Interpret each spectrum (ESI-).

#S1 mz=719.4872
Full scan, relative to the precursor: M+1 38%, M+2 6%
78.959: 0.298 <O3P->, 152.996: 0.109 <C3H6O5P->, 253.218: 1.000 <C16H29O2->, 255.233: 0.418 <C16H31O2->, 281.248: 0.054 <C18H33O2->
What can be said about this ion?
Lipid: PG 16:0_16:1 (C38H73O10P, [M-H]-). Chain lengths come from the fragments; sn-positions and double-bond positions are open. Eluted at 102 s. Energy setting: 77.

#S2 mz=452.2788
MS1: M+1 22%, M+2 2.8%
78.959: 0.249 <O3P->, 140.012: 0.042 <C2H7NO4P->, 196.039: 0.086 <C5H11NO5P->, 255.233: 1.000 <C16H31O2->
What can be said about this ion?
lysophosphatidylethanolamine; LPE 16:0; C21H44NO7P; [M-H]-. Eluted at 102 s. Energy setting: 77.

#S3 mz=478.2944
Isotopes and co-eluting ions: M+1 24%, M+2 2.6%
78.959: 0.160 <O3P->, 196.038: 0.055 <C5H11NO5P->, 281.249: 1.000 <C18H33O2->
Identity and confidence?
Lipid: LPE 18:1 (C23H46NO7P, [M-H]-). Eluted at 102 s. Energy setting: 77.

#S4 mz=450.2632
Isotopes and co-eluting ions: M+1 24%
78.959: 0.113 <O3P->, 253.218: 1.000 <C16H29O2->
What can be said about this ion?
Level 3: LPE 16:1 | C21H42NO7P | [M-H]-. Eluted at 102 s. Energy setting: 77.

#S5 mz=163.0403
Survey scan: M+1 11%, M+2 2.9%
45.012: 0.050, 70.977: 0.056, 91.055: 1.000 <C7H7- (C2O3 lost)>, 113.858: 0.053
What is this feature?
Ion C9H7O3-, likely [M-H]- of C9H8O3; structure open. Eluted at 102 s. Energy setting: 77.
Candidates for C9H8O3 [M-H]-, with the chance of each: Phenylpyruvic acid, O=C(O)C(=O)Cc1ccccc1, p=0.37; 4-oxatricyclo[5.2.1.02,6]dec-1-ene-3,5-dione, O=C1OC(=O)C2C1=C1CCC2C1, p=0.06; Methyl benzoylformate, COC(=O)C(=O)c1ccccc1, p=0.03; not listed, p=0.54

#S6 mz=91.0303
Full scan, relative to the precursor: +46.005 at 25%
40.019: 0.112, 50.004: 0.358 <C3N- (C2H3N lost)>, 64.007: 0.106 <C3N2-•>, 64.019: 0.183 <C4H2N- (HCN lost)>, 91.030: 1.000 <precursor>
What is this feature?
The ion is C5H3N2-. Eluted at 102 s. Energy setting: 77.

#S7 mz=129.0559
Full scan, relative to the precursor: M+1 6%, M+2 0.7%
69.985: 0.056, 73.030: 0.113 <C3H5O2- (C3H4O lost)>, 85.066: 0.066 <C5H9O- (CO2 lost)>, 109.997: 0.058, 129.056: 1.000 <precursor>
Annotation?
The ion is C6H9O3-. Eluted at 103 s. Energy setting: 77.
Candidates for C6H10O3 [M-H]-, with the chance of each: 3-hydroxy-2-methylpent-4-enoic acid, C=CC(O)C(C)C(=O)O, p=0.28; 2-hydroxyprop-2-enyl propanoate, C=C(O)COC(=O)CC, p=0.04; not listed, p=0.68

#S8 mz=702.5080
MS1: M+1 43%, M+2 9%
78.959: 0.169 <O3P->, 140.012: 0.051 <C2H7NO4P->, 253.218: 0.041 <C16H29O2->, 255.233: 0.348 <C16H31O2->, 267.233: 1.000 <C17H31O2->
Best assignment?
PE 16:0_17:1, C38H74NO8P, [M-H]-; phosphatidylethanolamine by its class-specific fragments. Eluted at 103 s. Energy setting: 77.

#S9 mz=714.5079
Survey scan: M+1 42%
78.959: 0.164 <O3P->, 140.012: 0.060 <C2H7NO4P->, 253.218: 1.000 <C16H29O2->, 267.233: 0.089 <C17H31O2->, 281.249: 0.461 <C18H33O2->
Annotation?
[M-H]- of PE 16:1_18:1, C39H74NO8P (rule-based lipid annotation). Eluted at 103 s. Energy setting: 77.

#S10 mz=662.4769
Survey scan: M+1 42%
78.959: 0.140 <O3P->, 140.012: 0.047 <C2H7NO4P->, 227.202: 1.000 <C14H27O2->, 255.233: 0.368 <C16H31O2->
What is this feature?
phosphatidylethanolamine; PE 14:0_16:0; C35H70NO8P; [M-H]-. Eluted at 103 s. Energy setting: 77.

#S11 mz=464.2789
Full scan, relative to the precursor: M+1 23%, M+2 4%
78.959: 0.113 <O3P->, 267.233: 1.000 <C17H31O2->
Identity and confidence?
Lipid: LPE 17:1 (C22H44NO7P, [M-H]-). Double-bond position and branching are not determined. Eluted at 104 s. Energy setting: 77.

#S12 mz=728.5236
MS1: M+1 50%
78.959: 0.169 <O3P->, 140.012: 0.064 <C2H7NO4P->, 253.217: 0.059 <C16H29O2->, 267.233: 1.000 <C17H31O2->, 281.249: 0.472 <C18H33O2->, 295.266: 0.058 <C19H35O2->
Annotation?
PE 17:1_18:1, C40H76NO8P, [M-H]-; phosphatidylethanolamine by its class-specific fragments. Eluted at 104 s. Energy setting: 77.

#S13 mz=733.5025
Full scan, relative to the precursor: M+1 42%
78.959: 0.281 <O3P->, 152.996: 0.121 <C3H6O5P->, 171.007: 0.046 <C3H8O6P->, 253.218: 0.137 <C16H29O2->, 255.233: 0.389 <C16H31O2->, 267.233: 1.000 <C17H31O2->, 281.249: 0.097 <C18H33O2->, 733.503: 0.076 <precursor>
What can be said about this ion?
phosphatidylglycerol (or its isomer BMP); PG 16:0_17:1; C39H75O10P; [M-H]-. Eluted at 104 s. Energy setting: 77.

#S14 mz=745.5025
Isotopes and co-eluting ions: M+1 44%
78.959: 0.273 <O3P->, 152.996: 0.124 <C3H6O5P->, 253.217: 1.000 <C16H29O2->, 267.233: 0.041 <C17H31O2->, 279.232: 0.042, 281.249: 0.538 <C18H33O2->, 282.253: 0.061, 745.507: 0.043 <precursor>
What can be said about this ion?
Head-group and chain ions give phosphatidylglycerol (or its isomer BMP): PG 16:1_18:1, C40H75O10P, [M-H]-. Eluted at 104 s. Energy setting: 77.

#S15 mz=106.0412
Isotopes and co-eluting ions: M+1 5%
41.015: 0.607, 64.019: 0.079 <C4H2N- (CH2N2 lost)>, 65.015: 0.135 <C3HN2- (C2H3N lost)>, 106.041: 1.000 <precursor>
Identity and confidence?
The ion is C5H4N3-. Eluted at 104 s. Energy setting: 77.

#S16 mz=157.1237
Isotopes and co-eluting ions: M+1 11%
59.014: 0.227 <C2H3O2- (C7H14 lost)>, 65.015: 0.059, 97.066: 0.043 <C6H9O- (C3H8O lost)>, 108.128: 0.037, 115.031: 0.050, 130.041: 0.088, 157.124: 1.000 <precursor>
What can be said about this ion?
Ion C9H17O2-, likely [M-H]- of C9H18O2; structure open. Eluted at 104 s. Energy setting: 77.
Candidates for C9H18O2 [M-H]-, with the chance of each: 3,5,5-trimethyl-hexanoic acid, CC(CC(=O)O)CC(C)(C)C, p=0.10; not listed, p=0.90

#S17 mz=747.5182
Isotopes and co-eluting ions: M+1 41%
78.959: 0.243 <O3P->, 152.996: 0.096 <C3H6O5P->, 253.218: 0.041 <C16H29O2->, 255.233: 0.375 <C16H31O2->, 281.249: 1.000 <C18H33O2->, 747.516: 0.052 <precursor>
Which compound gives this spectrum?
[M-H]- of PG 16:0_18:1, C40H77O10P (rule-based lipid annotation). Eluted at 104 s. Energy setting: 77.

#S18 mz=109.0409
40.019: 0.094 <C2H2N- (C3H3NO lost)>, 41.999: 0.172 <CNO- (C4H5N lost)>, 45.974: 0.084, 50.004: 0.235 <C3N- (C2H5NO lost)>, 58.030: 0.174, 65.015: 0.171 <C3HN2- (C2H4O lost)>, 67.030: 1.000 <C3H3N2- (C2H2O lost)>, 68.014: 0.124 <C3H2NO- (C2H3N lost)>, 82.030: 0.312 <C4H4NO- (HCN lost)>, 109.041: 0.674 <precursor>
Identity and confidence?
Ion C5H5N2O-, likely [M-H]- of C5H6N2O; structure open. Eluted at 104 s. Energy setting: 77.
Candidates for C5H6N2O [M-H]-, with the chance of each: N-[(Z)-2-cyanoethenyl]acetamide, CC(=O)NC=CC#N, p=0.31; N-(1-cyanoethenyl)acetamide, C=C(C#N)NC(C)=O, p=0.08; not listed, p=0.61

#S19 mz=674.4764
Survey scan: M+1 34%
78.959: 0.274 <O3P->, 140.012: 0.080 <C2H7NO4P->, 196.038: 0.089 <C5H11NO5P->, 227.201: 0.329 <C14H27O2->, 239.202: 0.092 <C15H27O2->, 241.218: 0.381 <C15H29O2->, 253.218: 1.000 <C16H29O2->, 255.233: 0.087 <C16H31O2->, 267.233: 0.729 <C17H31O2->
What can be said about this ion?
Lipid: PE 31:1 (C36H70NO8P, [M-H]-). Eluted at 104 s. Energy setting: 77.

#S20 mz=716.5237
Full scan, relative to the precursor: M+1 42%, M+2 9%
78.959: 0.134 <O3P->, 140.012: 0.051 <C2H7NO4P->, 253.217: 0.058 <C16H29O2->, 255.233: 0.390 <C16H31O2->, 281.249: 1.000 <C18H33O2->
What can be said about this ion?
phosphatidylethanolamine; PE 16:0_18:1; C39H76NO8P; [M-H]-. Eluted at 105 s. Energy setting: 77.

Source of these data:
Organism or sample type: Escherichia coli
Mass spectrometer: Thermo Orbitrap Exploris 240
Material: bacterial cell pellet
Dose: 4x MIC
Strain: clinical isolate
Time: 2 h
Dataset: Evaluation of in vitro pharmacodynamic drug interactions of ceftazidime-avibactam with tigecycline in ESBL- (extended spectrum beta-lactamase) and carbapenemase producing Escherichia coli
